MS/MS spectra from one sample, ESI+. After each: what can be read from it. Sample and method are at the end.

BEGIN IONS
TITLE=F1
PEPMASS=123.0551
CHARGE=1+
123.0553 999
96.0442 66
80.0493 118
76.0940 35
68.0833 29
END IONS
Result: Ion C6H7N2O+, likely [M+H]+ of C6H6N2O; structure open. It comes off at 3 s. Energy setting: 50.
Peaks: 80.0493: C5H6N+; 96.0442: C5H6NO+; 123.0553: C6H7N2O+ precursor
Chance of each structure for C6H6N2O [M+H]+: Nicotinamide, NC(=O)c1cccnc1, p=0.30; Isonicotinamide, NC(=O)c1ccncc1, p=0.30; other, p=0.40

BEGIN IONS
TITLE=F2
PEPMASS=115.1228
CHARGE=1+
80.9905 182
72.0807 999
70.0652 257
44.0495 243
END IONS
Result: Ion formula C6H15N2+; adduct and structure open. It comes off at 4 s. Energy setting: 50.
Peaks: 44.0495: C2H6N+; 70.0652: C4H8N+; 72.0807: C4H10N+

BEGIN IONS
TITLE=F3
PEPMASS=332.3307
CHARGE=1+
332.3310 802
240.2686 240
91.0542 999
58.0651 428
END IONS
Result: Benzyl-dimethyl-tetradecylammonium, CCCCCCCCCCCCCC[N+](C)(C)Cc1ccccc1 or a close isomer (C23H42N, [M]+). Class: Benzene and substituted derivatives. It comes off at 7 s. Energy setting: 50.
Peaks: 58.0651: C3H8N+; 91.0542: C7H7+; 240.2686: C16H34N+; 332.3310: C23H42N+ precursor
Chance of each structure for C23H42N [M]+: Benzyl-dimethyl-tetradecylammonium, CCCCCCCCCCCCCC[N+](C)(C)Cc1ccccc1, p=0.97; other, p=0.03

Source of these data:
Source: Homo sapiens (uninfected)
Acquired on: Thermo Orbitrap Exploris 240
Health: uninfected
Time: 12 h
Dose: 41 µM
Material: red blood cells
Sample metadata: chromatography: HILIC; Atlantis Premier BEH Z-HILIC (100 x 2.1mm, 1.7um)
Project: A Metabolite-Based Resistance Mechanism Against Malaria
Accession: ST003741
